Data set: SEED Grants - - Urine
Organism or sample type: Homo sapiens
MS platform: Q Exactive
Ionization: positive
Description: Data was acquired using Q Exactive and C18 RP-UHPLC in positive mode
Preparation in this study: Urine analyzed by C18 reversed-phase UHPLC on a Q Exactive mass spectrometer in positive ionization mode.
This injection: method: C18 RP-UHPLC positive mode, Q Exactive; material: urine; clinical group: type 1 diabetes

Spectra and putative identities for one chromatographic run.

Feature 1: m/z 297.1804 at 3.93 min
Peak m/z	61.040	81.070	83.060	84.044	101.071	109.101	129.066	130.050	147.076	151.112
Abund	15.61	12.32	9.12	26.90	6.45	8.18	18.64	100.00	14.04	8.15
assignment	-	C6H9+	C4H7N2+	C4H6NO+	C4H9N2O+	C8H13+	C5H9N2O2+	C5H8NO3+	C5H11N2O3+	C10H15O+
Best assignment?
Likely formula C15H24N2O4 ([M+H]+, ion C15H25N2O4+). Likely class: Carboxylic acids and derivatives. Estimated probability 0.74.

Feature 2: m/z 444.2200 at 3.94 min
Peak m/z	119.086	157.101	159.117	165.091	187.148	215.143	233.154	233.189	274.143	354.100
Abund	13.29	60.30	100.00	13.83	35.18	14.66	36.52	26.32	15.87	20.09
assignment	C9H11+	C12H13+	C12H15+	C10H13O2+	C14H19+	C15H19O+	C15H21O2+	C16H25O+	-	-
Best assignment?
Likely formula C21H30O9 ([M+NH4]+, ion C21H34NO9+). Estimated probability 0.92.

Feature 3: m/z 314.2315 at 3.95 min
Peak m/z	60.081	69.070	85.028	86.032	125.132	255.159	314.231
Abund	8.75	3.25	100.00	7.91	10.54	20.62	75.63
assignment	C3H10N+	-	C4H5O2+	-	C9H17+	C14H23O4+	precursor
Annotation?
acylcarnitine; CAR 10:1; C17H31NO4; [M+H]+. Double-bond position and branching are not determined.

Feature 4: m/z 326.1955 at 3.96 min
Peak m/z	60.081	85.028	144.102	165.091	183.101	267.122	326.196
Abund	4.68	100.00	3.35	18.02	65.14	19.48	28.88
assignment	C3H10N+	C4H5O2+	-	C10H13O2+	C10H15O3+	C14H19O5+	precursor
Identity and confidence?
Lipid: CAR 10:3;O (C17H27NO5, [M+H]+).

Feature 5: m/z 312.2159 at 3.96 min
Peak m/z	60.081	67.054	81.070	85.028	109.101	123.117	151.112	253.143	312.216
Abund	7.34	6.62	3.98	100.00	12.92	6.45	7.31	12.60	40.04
assignment	C3H10N+	C5H7+	-	C4H5O2+	C8H13+	C9H15+	C10H15O+	C14H21O4+	precursor
What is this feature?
Fragments are those of a acylcarnitine. Mass fits CAR 10:2, C17H29NO4, as [M+H]+. The chain is known only by its carbons and double bonds.

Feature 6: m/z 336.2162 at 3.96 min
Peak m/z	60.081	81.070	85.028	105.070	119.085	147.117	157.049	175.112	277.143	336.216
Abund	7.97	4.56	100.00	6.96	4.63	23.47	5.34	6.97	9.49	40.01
assignment	C3H10N+	C6H9+	C4H5O2+	C8H9+	C9H11+	C11H15+	C7H9O4+	C12H15O+	C16H21O4+	precursor
Which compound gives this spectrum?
The ion is C19H30NO4+. Likely class: Fatty Acyls. Estimated probability 1.00.

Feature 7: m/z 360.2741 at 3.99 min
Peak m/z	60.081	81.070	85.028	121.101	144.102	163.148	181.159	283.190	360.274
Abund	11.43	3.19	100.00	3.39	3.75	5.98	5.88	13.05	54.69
assignment	C3H10N+	-	C4H5O2+	-	-	C12H19+	C12H21O+	C16H27O4+	precursor
Best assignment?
Fragments are those of a acylcarnitine. Mass fits CAR 12:0;O, C19H37NO5, as [M+H]+.

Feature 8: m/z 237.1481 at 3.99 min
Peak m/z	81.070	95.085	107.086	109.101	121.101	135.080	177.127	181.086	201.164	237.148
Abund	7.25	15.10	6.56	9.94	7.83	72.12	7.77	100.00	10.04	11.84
assignment	C6H9+	C7H11+	C8H11+	C8H13+	C9H13+	C9H11O+	C12H17O+	C10H13O3+	-	precursor
Which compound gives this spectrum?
The ion is C14H21O3+. Estimated probability 1.00.

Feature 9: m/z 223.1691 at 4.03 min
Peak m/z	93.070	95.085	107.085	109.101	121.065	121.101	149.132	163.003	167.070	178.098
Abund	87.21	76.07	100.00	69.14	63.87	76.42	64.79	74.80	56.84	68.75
assignment	C7H9+	C7H11+	C8H11+	C8H13+	C8H9O+	C9H13+	C11H17+	-	-	-
What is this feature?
The ion is C14H23O2+. Estimated probability 1.00.

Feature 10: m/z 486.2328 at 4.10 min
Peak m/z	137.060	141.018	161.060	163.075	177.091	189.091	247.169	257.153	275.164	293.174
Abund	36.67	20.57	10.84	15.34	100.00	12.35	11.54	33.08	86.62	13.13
assignment	C8H9O2+	C6H5O4+	C10H9O2+	C10H11O2+	C11H13O2+	C12H13O2+	C16H23O2+	C17H21O2+	C17H23O3+	C17H25O4+
Best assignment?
Likely formula C23H32O10 ([M+NH4]+, ion C23H36NO10+). Estimated probability 0.98.

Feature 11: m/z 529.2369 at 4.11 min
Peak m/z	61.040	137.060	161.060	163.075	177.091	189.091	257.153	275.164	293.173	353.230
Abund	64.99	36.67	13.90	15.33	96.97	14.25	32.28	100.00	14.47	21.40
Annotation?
Unassigned.

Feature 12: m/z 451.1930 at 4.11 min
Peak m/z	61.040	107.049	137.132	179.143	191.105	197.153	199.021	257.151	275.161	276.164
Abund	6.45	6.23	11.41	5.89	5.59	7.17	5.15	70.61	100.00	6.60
assignment	-	C7H7O+	C10H17+	C12H19O+	-	C12H21O2+	C6H8NaO6+	C15H22NaO2+	C15H24NaO3+	-
Identity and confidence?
Likely formula C21H32O9 ([M+Na]+, ion C21H32NaO9+). Estimated probability 0.97.

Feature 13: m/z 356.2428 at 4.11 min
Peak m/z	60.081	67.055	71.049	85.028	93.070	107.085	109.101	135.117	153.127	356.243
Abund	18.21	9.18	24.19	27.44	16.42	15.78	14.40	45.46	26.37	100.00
assignment	C3H10N+	C5H7+	C4H7O+	C4H5O2+	C7H9+	C8H11+	C8H13+	C10H15+	C10H17O+	precursor
Which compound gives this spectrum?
acylcarnitine; CAR 12:2;O; C19H33NO5; [M+H]+. Only the carbons, unsaturation and extra oxygens of the chain are known.

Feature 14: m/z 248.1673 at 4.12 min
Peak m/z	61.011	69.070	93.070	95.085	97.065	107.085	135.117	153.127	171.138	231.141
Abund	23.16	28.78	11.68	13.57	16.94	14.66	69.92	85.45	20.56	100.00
assignment	C2H5S+	C5H9+	C7H9+	C7H11+	C6H9O+	C8H11+	C10H15+	C10H17O+	C10H19O2+	C12H23O2S+
Which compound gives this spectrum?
The ion is C12H26NO2S+. Estimated probability 0.98.

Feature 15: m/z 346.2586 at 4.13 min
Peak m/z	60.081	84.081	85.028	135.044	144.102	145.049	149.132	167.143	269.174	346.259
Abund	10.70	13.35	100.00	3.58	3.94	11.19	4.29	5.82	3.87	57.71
assignment	C3H10N+	C5H10N+	C4H5O2+	-	-	C6H9O4+	C11H17+	C11H19O+	-	precursor
Identity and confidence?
[M+H]+ of CAR 11:0;O, C18H35NO5 (rule-based lipid annotation). The places of the oxygens and of any double bond are not determined.

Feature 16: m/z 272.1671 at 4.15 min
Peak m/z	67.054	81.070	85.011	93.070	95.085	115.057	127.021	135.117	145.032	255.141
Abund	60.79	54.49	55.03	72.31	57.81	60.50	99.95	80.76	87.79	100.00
assignment	C5H7+	C6H9+	C4H5S+	C7H9+	C7H11+	C6H11S+	C6H7OS+	C10H15+	C6H9O2S+	C14H23O2S+
Identity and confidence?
The ion is C14H26NO2S+. Estimated probability 0.93.

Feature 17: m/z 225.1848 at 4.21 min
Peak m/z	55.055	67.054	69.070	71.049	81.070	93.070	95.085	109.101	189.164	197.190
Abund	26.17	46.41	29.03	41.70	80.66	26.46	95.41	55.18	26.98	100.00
assignment	C4H7+	C5H7+	C5H9+	C4H7O+	C6H9+	C7H9+	C7H11+	C8H13+	C14H21+	C13H25O+
Best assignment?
The ion is C14H25O2+. Estimated probability 1.00.

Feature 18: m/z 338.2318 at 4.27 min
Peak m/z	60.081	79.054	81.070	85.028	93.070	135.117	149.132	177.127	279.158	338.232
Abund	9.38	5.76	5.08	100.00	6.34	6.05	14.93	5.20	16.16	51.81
assignment	C3H10N+	C6H7+	C6H9+	C4H5O2+	C7H9+	C10H15+	C11H17+	C12H17O+	C16H23O4+	precursor
What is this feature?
[M+H]+ of CAR 12:3, C19H31NO4 (rule-based lipid annotation). Double-bond position and branching are not determined.

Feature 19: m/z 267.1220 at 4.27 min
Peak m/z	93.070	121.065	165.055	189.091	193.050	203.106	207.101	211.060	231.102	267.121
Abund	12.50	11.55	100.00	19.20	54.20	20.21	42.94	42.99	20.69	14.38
assignment	C7H9+	C8H9O+	C9H9O3+	C12H13O2+	C10H9O4+	C13H15O2+	C12H15O3+	C10H11O5+	C14H15O3+	precursor
What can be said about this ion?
The ion is C14H19O5+. Estimated probability 1.00.

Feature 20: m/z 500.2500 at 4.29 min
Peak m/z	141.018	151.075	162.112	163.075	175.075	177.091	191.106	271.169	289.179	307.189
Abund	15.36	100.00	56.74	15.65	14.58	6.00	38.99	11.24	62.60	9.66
assignment	C6H5O4+	C9H11O2+	C7H16NO3+	C10H11O2+	C11H11O2+	C11H13O2+	C12H15O2+	C18H23O2+	C18H25O3+	C18H27O4+
Which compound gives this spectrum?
The ion is C24H38NO10+. Estimated probability 0.99.

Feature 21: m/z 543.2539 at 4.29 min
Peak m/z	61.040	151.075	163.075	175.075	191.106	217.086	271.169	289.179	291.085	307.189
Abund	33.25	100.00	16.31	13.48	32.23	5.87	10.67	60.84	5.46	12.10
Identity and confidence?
Not annotated.

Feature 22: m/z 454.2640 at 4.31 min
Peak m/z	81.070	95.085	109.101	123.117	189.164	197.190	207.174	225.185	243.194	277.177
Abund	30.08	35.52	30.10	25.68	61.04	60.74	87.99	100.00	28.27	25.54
assignment	C6H9+	C7H11+	C8H13+	C9H15+	C14H21+	C13H25O+	C14H23O+	C14H25O2+	C14H27O3+	-
What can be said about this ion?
Likely formula C20H36O10 ([M+NH4]+, ion C20H40NO10+). Likely class: Fatty Acyls. Estimated probability 0.96.

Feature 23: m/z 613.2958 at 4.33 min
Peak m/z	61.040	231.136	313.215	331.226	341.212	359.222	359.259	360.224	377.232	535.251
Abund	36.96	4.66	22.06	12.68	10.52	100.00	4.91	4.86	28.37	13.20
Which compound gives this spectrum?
No annotation.

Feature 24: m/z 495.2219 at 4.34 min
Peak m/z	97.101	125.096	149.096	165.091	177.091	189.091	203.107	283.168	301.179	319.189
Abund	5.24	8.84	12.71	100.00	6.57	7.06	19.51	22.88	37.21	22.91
assignment	C7H13+	C8H13O+	C10H13O+	C10H13O2+	C11H13O2+	C12H13O2+	C13H15O2+	C19H23O2+	C19H25O3+	C19H27O4+
What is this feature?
The ion is C25H35O10+. Estimated probability 0.94.

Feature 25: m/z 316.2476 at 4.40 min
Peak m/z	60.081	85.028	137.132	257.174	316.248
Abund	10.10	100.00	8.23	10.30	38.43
assignment	C3H10N+	C4H5O2+	-	C14H25O4+	precursor
What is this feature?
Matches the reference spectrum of CAR 10:0: C17H33NO4, ion [M+H]+. The spectrum gives chain length, not branching or attachment site.

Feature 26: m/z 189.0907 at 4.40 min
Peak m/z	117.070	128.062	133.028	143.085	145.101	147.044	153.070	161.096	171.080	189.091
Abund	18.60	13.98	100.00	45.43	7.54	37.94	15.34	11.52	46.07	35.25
assignment	C9H9+	C10H8+•	C8H5O2+	C11H11+	C11H13+	C9H7O2+	C12H9+	C11H13O+	C12H11O+	precursor
What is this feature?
The ion is C12H13O2+. Estimated probability 1.00.

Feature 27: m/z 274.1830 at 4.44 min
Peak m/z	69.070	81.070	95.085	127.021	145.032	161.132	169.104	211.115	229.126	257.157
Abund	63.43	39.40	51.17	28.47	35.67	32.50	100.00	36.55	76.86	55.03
assignment	C5H9+	C6H9+	C7H11+	C6H7OS+	C6H9O2S+	C12H17+	C10H17S+	C12H19OS+	C12H21O2S+	C14H25O2S+
Identity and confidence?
The ion is C14H28NO2S+. Estimated probability 0.93.

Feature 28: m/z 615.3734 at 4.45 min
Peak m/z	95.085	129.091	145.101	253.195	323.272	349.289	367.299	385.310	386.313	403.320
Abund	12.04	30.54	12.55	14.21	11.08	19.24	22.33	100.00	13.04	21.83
assignment	C7H11+	C7H13O2+	C11H13+	C19H25+	C24H35+	-	-	C26H41O2+	-	C26H43O3+
Identity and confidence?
Likely formula C32H54O11 ([M+H]+, ion C32H55O11+). Likely class: Steroids and steroid derivatives. Estimated probability 0.93.

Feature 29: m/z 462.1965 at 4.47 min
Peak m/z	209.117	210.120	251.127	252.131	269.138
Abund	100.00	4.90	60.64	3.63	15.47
assignment	C12H17O3+	-	C14H19O4+	-	C14H21O5+
Identity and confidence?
Likely formula C20H28O11 ([M+NH4]+, ion C20H32NO11+). Estimated probability 0.99.

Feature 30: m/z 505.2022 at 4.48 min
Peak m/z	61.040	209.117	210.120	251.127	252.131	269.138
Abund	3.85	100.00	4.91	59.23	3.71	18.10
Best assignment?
Not annotated.

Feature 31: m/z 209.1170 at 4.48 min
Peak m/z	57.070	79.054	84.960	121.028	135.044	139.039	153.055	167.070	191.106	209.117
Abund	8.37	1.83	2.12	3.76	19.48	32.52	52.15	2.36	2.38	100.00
assignment	C4H9+	-	-	C7H5O2+	C8H7O2+	C7H7O3+	C8H9O3+	C9H11O3+	C12H15O2+	precursor
What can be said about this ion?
The ion is C12H17O3+. Estimated probability 1.00.

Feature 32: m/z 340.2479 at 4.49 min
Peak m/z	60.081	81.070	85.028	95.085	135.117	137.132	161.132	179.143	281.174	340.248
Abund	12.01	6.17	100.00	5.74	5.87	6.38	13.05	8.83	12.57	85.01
assignment	C3H10N+	C6H9+	C4H5O2+	C7H11+	C10H15+	C10H17+	C12H17+	C12H19O+	C16H25O4+	precursor
What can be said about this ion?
[M+H]+ of CAR 12:2, C19H33NO4 (rule-based lipid annotation). Double-bond position and branching are not determined.

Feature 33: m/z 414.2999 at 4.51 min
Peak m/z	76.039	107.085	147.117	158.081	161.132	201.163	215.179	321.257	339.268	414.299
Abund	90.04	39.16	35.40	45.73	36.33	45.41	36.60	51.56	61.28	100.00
assignment	C2H6NO2+	C8H11+	C11H15+	C7H12NO3+	C12H17+	C15H21+	C16H23+	C24H33+	C24H35O+	precursor
What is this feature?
The ion is C26H40NO3+. Likely class: Steroids and steroid derivatives. May be an in-source fragment. Estimated probability 1.00.

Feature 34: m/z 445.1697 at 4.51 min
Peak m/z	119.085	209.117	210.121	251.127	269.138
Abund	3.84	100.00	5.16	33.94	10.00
assignment	-	C12H17O3+	-	C14H19O4+	C14H21O5+
What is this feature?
Likely formula C20H28O11 ([M+H]+, ion C20H29O11+). Estimated probability 0.90.
Candidates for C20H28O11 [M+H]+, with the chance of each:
- 0.11 CCCCCc1oc(CCC(=O)OC2OC(C(=O)O)C(O)C(O)C2O)c(C(=O)O)c1C (in silico)
- 0.89 other

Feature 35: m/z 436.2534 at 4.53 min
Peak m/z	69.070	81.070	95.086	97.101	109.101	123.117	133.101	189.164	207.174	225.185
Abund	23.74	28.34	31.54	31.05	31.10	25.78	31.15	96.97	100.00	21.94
assignment	C5H9+	C6H9+	C7H11+	C7H13+	C8H13+	C9H15+	C10H13+	C14H21+	C14H23O+	C14H25O2+
Which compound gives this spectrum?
Likely formula C20H34O9 ([M+NH4]+, ion C20H38NO9+). Estimated probability 0.95.

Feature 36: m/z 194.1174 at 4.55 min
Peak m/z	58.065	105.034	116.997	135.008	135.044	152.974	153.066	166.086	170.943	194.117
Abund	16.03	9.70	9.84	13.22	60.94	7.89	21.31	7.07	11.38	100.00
assignment	C3H8N+	C7H5O+	-	-	C8H7O2+	-	-	C9H12NO2+	-	precursor
What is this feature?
The ion is C11H16NO2+. Estimated probability 0.96.

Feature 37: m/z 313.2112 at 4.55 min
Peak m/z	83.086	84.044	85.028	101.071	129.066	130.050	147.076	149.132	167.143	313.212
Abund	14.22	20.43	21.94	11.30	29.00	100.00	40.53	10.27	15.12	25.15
assignment	C6H11+	C4H6NO+	C4H5O2+	C4H9N2O+	C5H9N2O2+	C5H8NO3+	C5H11N2O3+	C11H17+	C11H19O+	precursor
Identity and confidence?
The ion is C16H29N2O4+. Likely class: Carboxylic acids and derivatives. Estimated probability 1.00.

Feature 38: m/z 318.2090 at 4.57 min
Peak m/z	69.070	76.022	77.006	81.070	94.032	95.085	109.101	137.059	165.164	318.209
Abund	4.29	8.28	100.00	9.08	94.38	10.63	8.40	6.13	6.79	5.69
assignment	C5H9+	C2H6NS+	C2H5OS+	C6H9+	C2H8NOS+	C7H11+	C8H13+	C8H9O2+	C12H21+	precursor
Which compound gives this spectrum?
The ion is C16H32NO3S+. Estimated probability 0.96.
